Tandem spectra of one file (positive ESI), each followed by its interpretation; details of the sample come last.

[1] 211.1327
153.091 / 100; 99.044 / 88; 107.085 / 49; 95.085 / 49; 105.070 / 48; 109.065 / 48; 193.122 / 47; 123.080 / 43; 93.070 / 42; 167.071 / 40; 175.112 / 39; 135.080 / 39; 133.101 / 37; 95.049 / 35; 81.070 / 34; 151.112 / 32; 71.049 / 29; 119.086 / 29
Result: C12H19O3+; most likely C12H18O3 as [M+H]+. No structure assigned. Retention 272 s.
Peak formulas, by exact mass: 71.049 C4H7O+; 81.070 C6H9+; 93.070 C7H9+; 95.049 C6H7O+; 95.085 C7H11+; 99.044 C5H7O2+; 105.070 C8H9+; 107.085 C8H11+; 109.065 C7H9O+; 119.086 C9H11+ loss of C3H8O3; 123.080 C8H11O+ loss of C4H8O2; 133.101 C10H13+ loss of C2H6O3; 135.080 C9H11O+ loss of C3H8O2; 151.112 C10H15O+ loss of C2H4O2; 153.091 C9H13O2+ loss of C3H6O; 167.071 C9H11O3+ loss of C3H8; 175.112 C12H15O+ loss of 2 H2O; 193.122 C12H17O2+ loss of H2O

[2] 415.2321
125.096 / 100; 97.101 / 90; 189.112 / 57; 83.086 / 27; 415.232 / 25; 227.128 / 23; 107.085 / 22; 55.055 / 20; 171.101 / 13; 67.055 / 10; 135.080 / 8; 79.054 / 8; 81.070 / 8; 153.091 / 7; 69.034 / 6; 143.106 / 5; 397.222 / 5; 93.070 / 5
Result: Composition C21H35O8+; not identified further. May be an in-source fragment. Retention 273 s.
Peak formulas, by exact mass: 55.055 C4H7+; 67.055 C5H7+; 69.034 C4H5O+; 79.054 C6H7+; 81.070 C6H9+; 83.086 C6H11+; 93.070 C7H9+; 97.101 C7H13+; 107.085 C8H11+; 125.096 C8H13O+; 135.080 C9H11O+; 143.106 C8H15O2+; 153.091 C9H13O2+; 171.101 C9H15O3+; 189.112 C9H17O4+; 227.128 C12H19O4+; 397.222 C21H33O7+ loss of H2O; 415.232 precursor

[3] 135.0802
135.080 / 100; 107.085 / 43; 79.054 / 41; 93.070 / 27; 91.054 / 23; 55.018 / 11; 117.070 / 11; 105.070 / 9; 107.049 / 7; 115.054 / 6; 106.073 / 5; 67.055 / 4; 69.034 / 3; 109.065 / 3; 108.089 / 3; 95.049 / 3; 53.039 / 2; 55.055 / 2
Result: Composition C9H11O+; not identified further. Retention 274 s.
Peak formulas, by exact mass: 53.039 C4H5+ loss of C5H6O; 55.018 C3H3O+ loss of C6H8; 55.055 C4H7+ loss of C5H4O; 67.055 C5H7+ loss of C4H4O; 69.034 C4H5O+ loss of C5H6; 79.054 C6H7+ loss of C3H4O; 91.054 C7H7+ loss of C2H4O; 93.070 C7H9+ loss of C2H2O; 95.049 C6H7O+ loss of C3H4; 105.070 C8H9+ loss of CH2O; 107.049 C7H7O+ loss of C2H4; 107.085 C8H11+ loss of CO; 109.065 C7H9O+ loss of C2H2; 117.070 C9H9+ loss of H2O; 135.080 precursor

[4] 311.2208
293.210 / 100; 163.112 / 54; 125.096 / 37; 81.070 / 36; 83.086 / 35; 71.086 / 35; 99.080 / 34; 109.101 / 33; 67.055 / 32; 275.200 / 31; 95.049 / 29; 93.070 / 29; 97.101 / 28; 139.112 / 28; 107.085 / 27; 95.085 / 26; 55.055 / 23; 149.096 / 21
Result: Composition C18H31O4+; not identified further. Retention 279 s.
Peak formulas, by exact mass: 55.055 C4H7+; 67.055 C5H7+; 71.086 C5H11+; 81.070 C6H9+; 83.086 C6H11+; 93.070 C7H9+; 95.049 C6H7O+; 95.085 C7H11+; 97.101 C7H13+; 99.080 C6H11O+; 107.085 C8H11+; 109.101 C8H13+; 125.096 C8H13O+; 139.112 C9H15O+; 149.096 C10H13O+; 163.112 C11H15O+; 275.200 C18H27O2+ loss of 2 H2O; 293.210 C18H29O3+ loss of H2O

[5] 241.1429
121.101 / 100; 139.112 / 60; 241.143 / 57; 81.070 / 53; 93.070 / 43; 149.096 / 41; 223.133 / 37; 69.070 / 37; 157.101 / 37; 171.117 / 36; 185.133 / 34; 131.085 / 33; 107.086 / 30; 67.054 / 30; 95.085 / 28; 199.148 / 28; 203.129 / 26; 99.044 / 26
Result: Composition C13H21O4+; not identified further. Retention 280 s.
Peak formulas, by exact mass: 67.054 C5H7+; 69.070 C5H9+; 81.070 C6H9+; 93.070 C7H9+; 95.085 C7H11+; 99.044 C5H7O2+; 107.086 C8H11+; 121.101 C9H13+; 131.085 C10H11+; 139.112 C9H15O+; 149.096 C10H13O+ loss of C3H8O3; 157.101 C12H13+ loss of CH8O4; 223.133 C13H19O3+ loss of H2O; 241.143 precursor

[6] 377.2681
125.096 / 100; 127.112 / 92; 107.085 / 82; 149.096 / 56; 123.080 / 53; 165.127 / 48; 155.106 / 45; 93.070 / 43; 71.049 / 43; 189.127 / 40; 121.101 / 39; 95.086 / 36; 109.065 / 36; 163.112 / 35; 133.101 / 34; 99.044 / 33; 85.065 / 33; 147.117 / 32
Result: Best ion formula, uncertain: C23H37O4+. Another ion of the same compound would help confirm this. Retention 282 s.
Peak formulas, by exact mass: 71.049 C4H7O+; 85.065 C5H9O+; 93.070 C7H9+; 95.086 C7H11+; 99.044 C5H7O2+; 107.085 C8H11+; 109.065 C7H9O+; 121.101 C9H13+; 123.080 C8H11O+; 125.096 C8H13O+; 127.112 C8H15O+; 133.101 C10H13+; 147.117 C11H15+; 149.096 C10H13O+; 155.106 C9H15O2+; 163.112 C11H15O+; 165.127 C11H17O+; 189.127 C13H17O+

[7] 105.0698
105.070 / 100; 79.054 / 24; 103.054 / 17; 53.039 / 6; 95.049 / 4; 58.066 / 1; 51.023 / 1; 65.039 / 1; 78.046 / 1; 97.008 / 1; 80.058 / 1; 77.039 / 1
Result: Composition C8H9+; not identified further. Retention 283 s.
Peak formulas, by exact mass: 51.023 C4H3+ loss of C4H6; 53.039 C4H5+ loss of C4H4; 79.054 C6H7+ loss of C2H2; 105.070 precursor

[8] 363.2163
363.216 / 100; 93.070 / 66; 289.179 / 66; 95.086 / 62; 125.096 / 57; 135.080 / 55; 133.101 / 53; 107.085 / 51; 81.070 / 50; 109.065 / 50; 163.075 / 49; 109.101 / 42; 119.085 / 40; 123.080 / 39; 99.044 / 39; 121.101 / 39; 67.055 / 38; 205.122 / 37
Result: Best ion formula, uncertain: C21H31O5+. Retention 284 s.
Peak formulas, by exact mass: 67.055 C5H7+; 81.070 C6H9+; 93.070 C7H9+; 95.086 C7H11+; 99.044 C5H7O2+; 107.085 C8H11+; 109.065 C7H9O+; 109.101 C8H13+; 119.085 C9H11+; 121.101 C9H13+; 123.080 C8H11O+; 125.096 C8H13O+; 133.101 C10H13+; 135.080 C9H11O+; 163.075 C10H11O2+; 205.122 C13H17O2+; 289.179 C18H25O3+ loss of C3H6O2; 363.216 precursor

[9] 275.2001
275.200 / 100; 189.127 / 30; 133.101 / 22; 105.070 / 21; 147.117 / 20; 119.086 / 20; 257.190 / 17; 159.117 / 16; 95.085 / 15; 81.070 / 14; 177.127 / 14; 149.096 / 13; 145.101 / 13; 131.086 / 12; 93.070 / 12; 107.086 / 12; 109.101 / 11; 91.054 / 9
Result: Composition C18H27O2+; not identified further. Retention 285 s.
Peak formulas, by exact mass: 81.070 C6H9+; 91.054 C7H7+; 93.070 C7H9+; 95.085 C7H11+; 105.070 C8H9+; 107.086 C8H11+; 109.101 C8H13+; 119.086 C9H11+; 131.086 C10H11+; 133.101 C10H13+; 145.101 C11H13+; 147.117 C11H15+; 149.096 C10H13O+; 159.117 C12H15+; 177.127 C12H17O+ loss of C6H10O; 189.127 C13H17O+ loss of C5H10O; 257.190 C18H25O+ loss of H2O; 275.200 precursor

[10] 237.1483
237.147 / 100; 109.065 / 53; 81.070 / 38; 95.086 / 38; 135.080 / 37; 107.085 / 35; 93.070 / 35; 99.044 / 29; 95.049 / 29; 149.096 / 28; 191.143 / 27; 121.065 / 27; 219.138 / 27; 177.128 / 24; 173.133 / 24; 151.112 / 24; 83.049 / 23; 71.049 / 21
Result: Composition C14H21O3+; not identified further. Retention 286 s.
Peak formulas, by exact mass: 71.049 C4H7O+; 81.070 C6H9+; 83.049 C5H7O+; 93.070 C7H9+; 95.049 C6H7O+; 95.086 C7H11+; 99.044 C5H7O2+; 107.085 C8H11+; 109.065 C7H9O+; 121.065 C8H9O+; 135.080 C9H11O+; 149.096 C10H13O+ loss of C4H8O2; 151.112 C10H15O+ loss of C4H6O2; 173.133 C13H17+ loss of CH2O2 + H2O; 177.128 C12H17O+ loss of C2H4O2; 191.143 C13H19O+ loss of CH2O2; 219.138 C14H19O2+ loss of H2O; 237.147 precursor

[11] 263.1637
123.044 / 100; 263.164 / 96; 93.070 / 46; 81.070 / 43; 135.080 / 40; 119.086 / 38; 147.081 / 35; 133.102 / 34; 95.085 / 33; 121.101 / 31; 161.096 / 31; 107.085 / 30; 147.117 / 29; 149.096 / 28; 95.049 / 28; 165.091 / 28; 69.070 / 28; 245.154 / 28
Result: Composition C16H23O3+; not identified further. Retention 286 s.
Peak formulas, by exact mass: 69.070 C5H9+; 81.070 C6H9+; 93.070 C7H9+; 95.049 C6H7O+; 95.085 C7H11+; 107.085 C8H11+; 119.086 C9H11+; 121.101 C9H13+; 123.044 C7H7O2+; 133.102 C10H13+; 135.080 C9H11O+; 147.081 C10H11O+; 147.117 C11H15+; 149.096 C10H13O+; 161.096 C11H13O+; 165.091 C10H13O2+ loss of C6H10O; 245.154 C16H21O2+ loss of H2O; 263.164 precursor

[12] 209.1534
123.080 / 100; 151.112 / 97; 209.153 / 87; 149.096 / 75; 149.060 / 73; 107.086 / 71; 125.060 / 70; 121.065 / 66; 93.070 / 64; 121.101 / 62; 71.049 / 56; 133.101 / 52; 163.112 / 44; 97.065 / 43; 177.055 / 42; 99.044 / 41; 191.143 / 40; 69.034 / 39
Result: Composition C13H21O2+; not identified further. Retention 287 s.
Peak formulas, by exact mass: 69.034 C4H5O+; 71.049 C4H7O+; 93.070 C7H9+; 97.065 C6H9O+; 99.044 C5H7O2+; 107.086 C8H11+; 121.065 C8H9O+ loss of C5H12O; 121.101 C9H13+ loss of C4H8O2; 123.080 C8H11O+ loss of C5H10O; 125.060 C7H9O2+ loss of C6H12; 133.101 C10H13+ loss of C3H8O2; 149.096 C10H13O+ loss of C3H8O; 151.112 C10H15O+ loss of C3H6O; 163.112 C11H15O+ loss of C2H6O; 191.143 C13H19O+ loss of H2O; 209.153 precursor

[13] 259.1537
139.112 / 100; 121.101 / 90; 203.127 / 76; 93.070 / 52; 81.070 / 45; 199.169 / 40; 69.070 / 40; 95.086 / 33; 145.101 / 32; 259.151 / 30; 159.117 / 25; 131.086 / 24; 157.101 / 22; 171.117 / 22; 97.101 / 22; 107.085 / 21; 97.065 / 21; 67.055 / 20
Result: Composition C13H23O5+; not identified further. Retention 288 s.
Peak formulas, by exact mass: 67.055 C5H7+; 69.070 C5H9+; 81.070 C6H9+; 93.070 C7H9+; 95.086 C7H11+; 97.065 C6H9O+; 97.101 C7H13+; 107.085 C8H11+; 121.101 C9H13+; 131.086 C10H11+; 139.112 C9H15O+; 145.101 C11H13+; 157.101 C12H13+; 159.117 C12H15+; 203.127 C10H19O4+ loss of C3H4O; 259.151 precursor

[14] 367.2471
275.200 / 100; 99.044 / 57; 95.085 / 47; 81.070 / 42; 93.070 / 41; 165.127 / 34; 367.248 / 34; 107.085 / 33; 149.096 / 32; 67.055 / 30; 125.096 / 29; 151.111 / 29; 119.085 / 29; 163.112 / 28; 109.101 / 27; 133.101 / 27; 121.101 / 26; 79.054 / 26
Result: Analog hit: FA 18:2;O3 | [M+H-H2O]+ | delta +56.0262 | +C3H4O. That gives C21H35O5+. Treat the relationship as a lead only. Retention 289 s.
Peak formulas, by exact mass: 67.055 C5H7+; 79.054 C6H7+; 81.070 C6H9+; 93.070 C7H9+; 95.085 C7H11+; 107.085 C8H11+; 109.101 C8H13+; 119.085 C9H11+; 121.101 C9H13+; 125.096 C8H13O+; 133.101 C10H13+; 149.096 C10H13O+; 151.111 C10H15O+; 163.112 C11H15O+; 165.127 C11H17O+; 275.200 C18H27O2+ loss of C3H8O3; 367.248 precursor

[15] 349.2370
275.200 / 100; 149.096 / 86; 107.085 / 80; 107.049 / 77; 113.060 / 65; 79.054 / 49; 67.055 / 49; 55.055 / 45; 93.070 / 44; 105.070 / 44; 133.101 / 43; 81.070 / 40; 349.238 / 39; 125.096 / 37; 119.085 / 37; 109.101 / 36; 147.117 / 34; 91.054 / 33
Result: Composition C21H33O4+; not identified further. Retention 292 s.
Peak formulas, by exact mass: 55.055 C4H7+; 67.055 C5H7+; 79.054 C6H7+; 81.070 C6H9+; 91.054 C7H7+; 93.070 C7H9+; 105.070 C8H9+; 107.049 C7H7O+; 107.085 C8H11+; 109.101 C8H13+; 113.060 C6H9O2+; 119.085 C9H11+; 125.096 C8H13O+; 133.101 C10H13+; 147.117 C11H15+; 149.096 C10H13O+; 275.200 C18H27O2+ loss of C3H6O2; 349.238 precursor

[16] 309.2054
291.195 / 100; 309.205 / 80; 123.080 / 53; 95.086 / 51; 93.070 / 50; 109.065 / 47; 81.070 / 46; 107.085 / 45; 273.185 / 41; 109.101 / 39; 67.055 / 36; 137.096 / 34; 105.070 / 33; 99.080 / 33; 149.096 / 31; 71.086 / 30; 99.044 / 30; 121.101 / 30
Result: Composition C18H29O4+; not identified further. Retention 298 s.
Peak formulas, by exact mass: 67.055 C5H7+; 71.086 C5H11+; 81.070 C6H9+; 93.070 C7H9+; 95.086 C7H11+; 99.044 C5H7O2+; 99.080 C6H11O+; 105.070 C8H9+; 107.085 C8H11+; 109.065 C7H9O+; 109.101 C8H13+; 121.101 C9H13+; 123.080 C8H11O+; 137.096 C9H13O+; 149.096 C10H13O+; 273.185 C18H25O2+ loss of 2 H2O; 291.195 C18H27O3+ loss of H2O; 309.205 precursor

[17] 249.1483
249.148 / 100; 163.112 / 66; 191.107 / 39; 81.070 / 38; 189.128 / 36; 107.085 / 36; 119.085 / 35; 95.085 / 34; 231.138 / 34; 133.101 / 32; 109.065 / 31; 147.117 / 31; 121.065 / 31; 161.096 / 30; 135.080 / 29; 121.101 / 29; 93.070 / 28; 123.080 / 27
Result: Composition C15H21O3+; not identified further. Retention 302 s.
Peak formulas, by exact mass: 81.070 C6H9+; 93.070 C7H9+; 95.085 C7H11+; 107.085 C8H11+; 109.065 C7H9O+; 119.085 C9H11+; 121.065 C8H9O+; 121.101 C9H13+; 123.080 C8H11O+; 133.101 C10H13+; 135.080 C9H11O+; 147.117 C11H15+; 161.096 C11H13O+ loss of C4H8O2; 163.112 C11H15O+ loss of C4H6O2; 189.128 C13H17O+ loss of C2H4O2; 191.107 C12H15O2+ loss of C3H6O; 231.138 C15H19O2+ loss of H2O; 249.148 precursor

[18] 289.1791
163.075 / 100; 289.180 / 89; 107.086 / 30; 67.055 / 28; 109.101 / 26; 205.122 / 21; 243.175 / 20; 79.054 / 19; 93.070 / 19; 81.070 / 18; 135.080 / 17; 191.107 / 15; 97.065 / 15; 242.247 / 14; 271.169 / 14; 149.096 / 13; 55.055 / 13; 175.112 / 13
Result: Composition C18H25O3+; not identified further. Retention 303 s.
Peak formulas, by exact mass: 55.055 C4H7+; 67.055 C5H7+; 79.054 C6H7+; 81.070 C6H9+; 93.070 C7H9+; 97.065 C6H9O+; 107.086 C8H11+; 109.101 C8H13+; 135.080 C9H11O+; 149.096 C10H13O+; 163.075 C10H11O2+; 175.112 C12H15O+; 191.107 C12H15O2+ loss of C6H10O; 205.122 C13H17O2+ loss of C5H8O; 243.175 C17H23O+ loss of CH2O2; 271.169 C18H23O2+ loss of H2O; 289.180 precursor

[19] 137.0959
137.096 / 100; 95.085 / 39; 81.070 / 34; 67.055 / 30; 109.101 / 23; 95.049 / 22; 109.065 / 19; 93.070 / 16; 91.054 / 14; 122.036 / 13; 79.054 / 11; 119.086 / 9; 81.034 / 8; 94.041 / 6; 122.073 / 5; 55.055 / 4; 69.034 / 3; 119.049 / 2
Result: Composition C9H13O+; not identified further. Retention 304 s.
Peak formulas, by exact mass: 55.055 C4H7+ loss of C5H6O; 67.055 C5H7+ loss of C4H6O; 69.034 C4H5O+ loss of C5H8; 79.054 C6H7+ loss of C3H6O; 81.034 C5H5O+ loss of C4H8; 81.070 C6H9+ loss of C3H4O; 91.054 C7H7+ loss of C2H6O; 93.070 C7H9+ loss of C2H4O; 94.041 C6H6O+•; 95.049 C6H7O+ loss of C3H6; 95.085 C7H11+ loss of C2H2O; 109.065 C7H9O+ loss of C2H4; 109.101 C8H13+ loss of CO; 119.086 C9H11+ loss of H2O; 122.073 C8H10O+•; 137.096 precursor

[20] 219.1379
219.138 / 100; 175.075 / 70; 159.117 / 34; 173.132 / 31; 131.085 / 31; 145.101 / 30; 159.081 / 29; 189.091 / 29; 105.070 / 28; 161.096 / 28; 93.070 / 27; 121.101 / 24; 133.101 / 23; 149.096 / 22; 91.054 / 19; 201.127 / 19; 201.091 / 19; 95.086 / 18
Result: Composition C14H19O2+; not identified further. Retention 305 s.
Peak formulas, by exact mass: 91.054 C7H7+; 93.070 C7H9+; 95.086 C7H11+; 105.070 C8H9+; 121.101 C9H13+ loss of C5H6O2; 131.085 C10H11+ loss of C4H8O2; 133.101 C10H13+ loss of C4H6O2; 145.101 C11H13+ loss of C3H6O2; 149.096 C10H13O+ loss of C4H6O; 159.081 C11H11O+ loss of C3H8O; 159.117 C12H15+ loss of C2H4O2; 161.096 C11H13O+ loss of C3H6O; 173.132 C13H17+ loss of CH2O2; 175.075 C11H11O2+ loss of C3H8; 189.091 C12H13O2+ loss of C2H6; 201.127 C14H17O+ loss of H2O; 219.138 precursor

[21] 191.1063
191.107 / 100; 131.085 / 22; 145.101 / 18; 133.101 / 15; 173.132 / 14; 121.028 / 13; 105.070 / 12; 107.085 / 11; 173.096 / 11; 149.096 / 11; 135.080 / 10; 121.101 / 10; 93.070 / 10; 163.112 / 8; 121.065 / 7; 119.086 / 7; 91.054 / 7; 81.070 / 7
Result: Composition C12H15O2+; not identified further. Possibly an in-source product of scan 17. Retention 306 s.
Peak formulas, by exact mass: 81.070 C6H9+; 91.054 C7H7+; 93.070 C7H9+ loss of C5H6O2; 105.070 C8H9+ loss of C4H6O2; 107.085 C8H11+ loss of C4H4O2; 119.086 C9H11+ loss of C3H4O2; 121.028 C7H5O2+ loss of C5H10; 121.065 C8H9O+ loss of C4H6O; 121.101 C9H13+ loss of C3H2O2; 131.085 C10H11+ loss of C2H4O2; 133.101 C10H13+ loss of C2H2O2; 135.080 C9H11O+ loss of C3H4O; 145.101 C11H13+ loss of CH2O2; 149.096 C10H13O+ loss of C2H2O; 163.112 C11H15O+ loss of CO; 173.096 C12H13O+ loss of H2O; 191.107 precursor

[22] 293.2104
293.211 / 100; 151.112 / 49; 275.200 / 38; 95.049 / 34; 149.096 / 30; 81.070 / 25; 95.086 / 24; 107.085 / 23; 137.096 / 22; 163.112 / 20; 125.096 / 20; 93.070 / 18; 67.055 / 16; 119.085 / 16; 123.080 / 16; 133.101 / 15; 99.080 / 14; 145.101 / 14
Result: Composition C18H29O3+; not identified further. Retention 306 s.
Peak formulas, by exact mass: 67.055 C5H7+; 81.070 C6H9+; 93.070 C7H9+; 95.049 C6H7O+; 95.086 C7H11+; 99.080 C6H11O+; 107.085 C8H11+; 119.085 C9H11+; 123.080 C8H11O+; 125.096 C8H13O+; 133.101 C10H13+; 137.096 C9H13O+; 145.101 C11H13+; 149.096 C10H13O+; 151.112 C10H15O+; 163.112 C11H15O+; 275.200 C18H27O2+ loss of H2O; 293.211 precursor

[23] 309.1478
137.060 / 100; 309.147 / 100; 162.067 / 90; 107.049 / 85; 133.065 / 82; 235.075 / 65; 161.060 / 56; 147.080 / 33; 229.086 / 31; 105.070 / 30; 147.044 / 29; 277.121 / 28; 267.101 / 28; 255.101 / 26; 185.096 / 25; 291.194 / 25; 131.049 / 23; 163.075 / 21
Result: Composition C20H21O3+; not identified further. Retention 306 s.
Peak formulas, by exact mass: 105.070 C8H9+; 107.049 C7H7O+; 131.049 C9H7O+; 133.065 C9H9O+; 137.060 C8H9O2+; 147.044 C9H7O2+; 147.080 C10H11O+; 161.060 C10H9O2+; 162.067 C10H10O2+•; 163.075 C10H11O2+; 185.096 C13H13O+; 229.086 C14H13O3+ loss of C6H8; 235.075 C16H11O2+ loss of C4H10O; 255.101 C16H15O3+ loss of C4H6; 267.101 C17H15O3+ loss of C3H6; 277.121 C19H17O2+ loss of CH4O; 309.147 precursor

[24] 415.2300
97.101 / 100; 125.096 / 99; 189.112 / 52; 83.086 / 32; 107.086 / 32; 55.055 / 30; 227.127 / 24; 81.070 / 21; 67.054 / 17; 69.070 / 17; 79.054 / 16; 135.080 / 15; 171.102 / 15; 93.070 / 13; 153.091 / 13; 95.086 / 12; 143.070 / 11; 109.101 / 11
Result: Composition C21H35O8+; not identified further. Retention 307 s.
Peak formulas, by exact mass: 55.055 C4H7+; 67.054 C5H7+; 69.070 C5H9+; 79.054 C6H7+; 81.070 C6H9+; 83.086 C6H11+; 93.070 C7H9+; 95.086 C7H11+; 97.101 C7H13+; 107.086 C8H11+; 109.101 C8H13+; 125.096 C8H13O+; 135.080 C9H11O+; 143.070 C7H11O3+; 153.091 C9H13O2+; 171.102 C9H15O3+; 189.112 C9H17O4+; 227.127 C12H19O4+

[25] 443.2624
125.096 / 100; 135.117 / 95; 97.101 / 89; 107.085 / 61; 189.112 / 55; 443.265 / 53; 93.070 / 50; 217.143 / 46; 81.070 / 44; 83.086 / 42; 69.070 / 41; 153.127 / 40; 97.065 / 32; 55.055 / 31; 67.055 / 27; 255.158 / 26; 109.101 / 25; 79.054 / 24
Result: Composition C23H39O8+; not identified further. Retention 308 s.
Peak formulas, by exact mass: 55.055 C4H7+; 67.055 C5H7+; 69.070 C5H9+; 79.054 C6H7+; 81.070 C6H9+; 83.086 C6H11+; 93.070 C7H9+; 97.065 C6H9O+; 97.101 C7H13+; 107.085 C8H11+; 109.101 C8H13+; 125.096 C8H13O+; 135.117 C10H15+; 153.127 C10H17O+; 189.112 C9H17O4+; 217.143 C11H21O4+; 443.265 precursor

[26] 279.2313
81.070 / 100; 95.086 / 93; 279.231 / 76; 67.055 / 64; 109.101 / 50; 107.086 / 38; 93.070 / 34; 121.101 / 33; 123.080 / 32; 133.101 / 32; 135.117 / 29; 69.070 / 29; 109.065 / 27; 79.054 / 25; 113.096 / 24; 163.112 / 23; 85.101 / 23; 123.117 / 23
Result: Composition C18H31O2+; not identified further. Class: Fatty Acyls. Retention 310 s.
Peak formulas, by exact mass: 67.055 C5H7+; 69.070 C5H9+; 79.054 C6H7+; 81.070 C6H9+; 85.101 C6H13+; 93.070 C7H9+; 95.086 C7H11+; 107.086 C8H11+; 109.065 C7H9O+; 109.101 C8H13+; 113.096 C7H13O+; 121.101 C9H13+; 123.080 C8H11O+; 123.117 C9H15+; 133.101 C10H13+; 135.117 C10H15+; 163.112 C11H15O+; 279.231 precursor

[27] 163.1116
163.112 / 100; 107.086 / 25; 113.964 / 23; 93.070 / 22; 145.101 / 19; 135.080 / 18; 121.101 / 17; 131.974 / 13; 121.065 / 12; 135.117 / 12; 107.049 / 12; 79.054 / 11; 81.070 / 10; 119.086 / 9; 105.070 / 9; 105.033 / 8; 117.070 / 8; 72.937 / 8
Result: Composition C11H15O+; not identified further. Retention 313 s.
Peak formulas, by exact mass: 79.054 C6H7+ loss of C5H8O; 81.070 C6H9+ loss of C5H6O; 93.070 C7H9+ loss of C4H6O; 105.033 C7H5O+ loss of C4H10; 105.070 C8H9+ loss of C3H6O; 107.049 C7H7O+ loss of C4H8; 107.086 C8H11+ loss of C3H4O; 117.070 C9H9+ loss of C2H6O; 119.086 C9H11+ loss of C2H4O; 121.065 C8H9O+ loss of C3H6; 121.101 C9H13+ loss of C2H2O; 135.080 C9H11O+ loss of C2H4; 135.117 C10H15+ loss of CO; 145.101 C11H13+ loss of H2O; 163.112 precursor

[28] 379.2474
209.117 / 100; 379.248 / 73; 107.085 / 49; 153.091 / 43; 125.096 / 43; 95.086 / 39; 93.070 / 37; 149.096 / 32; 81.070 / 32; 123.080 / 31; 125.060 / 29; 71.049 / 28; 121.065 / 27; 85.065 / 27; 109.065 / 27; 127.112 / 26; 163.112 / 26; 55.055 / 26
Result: Composition C22H35O5+; not identified further. Retention 313 s.
Peak formulas, by exact mass: 55.055 C4H7+; 71.049 C4H7O+; 81.070 C6H9+; 85.065 C5H9O+; 93.070 C7H9+; 95.086 C7H11+; 107.085 C8H11+; 109.065 C7H9O+; 121.065 C8H9O+; 123.080 C8H11O+; 125.060 C7H9O2+; 125.096 C8H13O+; 127.112 C8H15O+; 149.096 C10H13O+; 153.091 C9H13O2+; 163.112 C11H15O+; 209.117 C12H17O3+; 379.248 precursor

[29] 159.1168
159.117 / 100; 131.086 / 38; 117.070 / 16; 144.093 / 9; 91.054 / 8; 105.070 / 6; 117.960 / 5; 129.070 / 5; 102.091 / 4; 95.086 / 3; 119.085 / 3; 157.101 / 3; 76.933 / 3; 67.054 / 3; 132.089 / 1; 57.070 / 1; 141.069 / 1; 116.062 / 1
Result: Composition C12H15+; not identified further. Retention 314 s.
Peak formulas, by exact mass: 67.054 C5H7+ loss of C7H8; 91.054 C7H7+ loss of C5H8; 95.086 C7H11+ loss of C5H4; 105.070 C8H9+ loss of C4H6; 117.070 C9H9+ loss of C3H6; 119.085 C9H11+ loss of C3H4; 129.070 C10H9+ loss of C2H6; 131.086 C10H11+ loss of C2H4; 144.093 C11H12+•; 159.117 precursor

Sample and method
Source: Homo sapiens
Mass spectrometer: Q Exactive
Sample: treatment: baseline (normal sleep); extract: ethanol-water (9:1); material: stool; method: C18 reverse phase, positive mode, Q Exactive; time: visit 2
Title: ONR Primary - Stool
Tags: metabolomics, GNPS, Humans, Sleep
